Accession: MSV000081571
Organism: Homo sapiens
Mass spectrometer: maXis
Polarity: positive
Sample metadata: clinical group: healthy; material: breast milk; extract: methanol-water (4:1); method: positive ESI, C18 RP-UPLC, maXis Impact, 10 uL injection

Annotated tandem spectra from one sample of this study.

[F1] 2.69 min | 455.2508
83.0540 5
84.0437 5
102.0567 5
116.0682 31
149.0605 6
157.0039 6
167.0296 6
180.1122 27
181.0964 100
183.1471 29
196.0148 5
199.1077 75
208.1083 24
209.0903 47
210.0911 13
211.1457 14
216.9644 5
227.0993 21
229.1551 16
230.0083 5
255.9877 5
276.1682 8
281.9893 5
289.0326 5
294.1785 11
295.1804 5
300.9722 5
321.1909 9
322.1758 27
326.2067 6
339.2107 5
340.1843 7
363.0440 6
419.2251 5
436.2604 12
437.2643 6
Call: Ion C21H35N4O7+, likely [M+H]+ of C21H34N4O7; structure open.
Peaks:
84.0437 = C4H6NO+
167.0296 = C3H7N2O6+
180.1122 = C9H14N3O+
181.0964 = C9H13N2O2+
199.1077 = C9H15N2O3+
208.1083 = C10H14N3O2+
229.1551 = C11H21N2O3+
322.1758 = C16H24N3O4+
326.2067 = C16H28N3O4+
339.2107 = C14H31N2O7+
340.1843 = C16H26N3O5+
Structure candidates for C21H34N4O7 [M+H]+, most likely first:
CC(C)CC(NC(=O)C1CCCN1C(=O)C(N)CCC(=O)O)C(=O)N1CCCC1C(=O)O (in silico) (0.13)
CCC(C)C(NC(=O)C1CCCN1C(=O)C(N)CCC(=O)O)C(=O)N1CCCC1C(=O)O (in silico) (0.07)
not listed (0.80)

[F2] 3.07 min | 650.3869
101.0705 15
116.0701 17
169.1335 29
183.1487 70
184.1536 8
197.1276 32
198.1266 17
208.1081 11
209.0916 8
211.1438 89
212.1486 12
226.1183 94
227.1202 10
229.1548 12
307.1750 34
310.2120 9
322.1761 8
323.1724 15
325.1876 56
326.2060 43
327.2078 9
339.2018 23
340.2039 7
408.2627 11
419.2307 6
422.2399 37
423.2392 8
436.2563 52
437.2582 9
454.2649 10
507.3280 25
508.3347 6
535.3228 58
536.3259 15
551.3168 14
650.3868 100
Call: Ion C31H52N7O8+, likely [M+H]+ of C31H51N7O8; structure open.
Peaks:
101.0705 = C4H9N2O+
116.0701 = C5H10NO2+
169.1335 = C9H17N2O+
183.1487 = C10H19N2O+
197.1276 = C10H17N2O2+
198.1266 = C14H16N+
208.1081 = C10H14N3O2+
209.0916 = C10H13N2O3+
211.1438 = C11H19N2O2+
229.1548 = C11H21N2O3+
310.2120 = C16H28N3O3+
326.2060 = C16H28N3O4+
408.2627 = C25H34N3O2+
454.2649 = C21H36N5O6+
551.3168 = C26H43N6O7+ (C5H9NO lost)
650.3868 = C31H52N7O8+ precursor
Structure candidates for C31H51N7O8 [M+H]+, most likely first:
CCC(C)C(NC(=O)C1CCCN1C(=O)C(CCC(N)=O)NC(=O)C1CCCN1C(=O)C(N)C(C)C)C(=O)N1CCCC1C(=O)O (in silico) (0.07)
CC(C)CC(NC(=O)C1CCCN1C(=O)C(CCC(N)=O)NC(=O)C1CCCN1C(=O)C(N)C(C)C)C(=O)N1CCCC1C(=O)O (in silico) (0.04)
not listed (0.89)

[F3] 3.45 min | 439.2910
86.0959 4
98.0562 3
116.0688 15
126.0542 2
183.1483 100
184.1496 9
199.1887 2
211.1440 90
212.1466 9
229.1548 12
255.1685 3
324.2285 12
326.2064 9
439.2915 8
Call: Ion C22H39N4O5+, likely [M+H]+ of C22H38N4O5; structure open.
Peaks:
86.0959 = C5H12N+
183.1483 = C10H19N2O+
211.1440 = C11H19N2O2+
229.1548 = C11H21N2O3+
326.2064 = C16H28N3O4+
439.2915 = C22H39N4O5+ precursor
Structure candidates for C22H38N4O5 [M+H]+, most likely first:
CC(C)CC(N)C(=O)N1CCCC1C(=O)NC(CC(C)C)C(=O)N1CCCC1C(=O)O (in silico) (0.07)
CCC(C)C(N)C(=O)N1CCCC1C(=O)NC(CC(C)C)C(=O)N1CCCC1C(=O)O (in silico) (0.04)
CCC(C)C(NC(=O)C1CCCN1C(=O)C(N)CC(C)C)C(=O)N1CCCC1C(=O)O (in silico) (0.03)
not listed (0.86)

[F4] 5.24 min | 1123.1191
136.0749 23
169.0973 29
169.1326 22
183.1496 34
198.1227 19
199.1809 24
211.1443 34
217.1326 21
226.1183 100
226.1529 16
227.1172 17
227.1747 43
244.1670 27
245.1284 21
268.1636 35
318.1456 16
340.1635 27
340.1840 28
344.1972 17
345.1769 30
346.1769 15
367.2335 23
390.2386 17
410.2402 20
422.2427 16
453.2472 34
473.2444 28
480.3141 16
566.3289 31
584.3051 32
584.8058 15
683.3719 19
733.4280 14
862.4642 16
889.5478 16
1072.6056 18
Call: Unknown.

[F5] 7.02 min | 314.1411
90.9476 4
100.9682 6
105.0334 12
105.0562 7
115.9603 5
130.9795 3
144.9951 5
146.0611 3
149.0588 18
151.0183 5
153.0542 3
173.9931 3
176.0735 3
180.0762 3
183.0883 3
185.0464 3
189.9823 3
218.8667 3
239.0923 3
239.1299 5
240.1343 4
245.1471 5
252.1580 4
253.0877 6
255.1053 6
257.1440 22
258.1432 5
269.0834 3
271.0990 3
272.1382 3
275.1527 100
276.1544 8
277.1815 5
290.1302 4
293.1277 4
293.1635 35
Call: No confident match or formula.
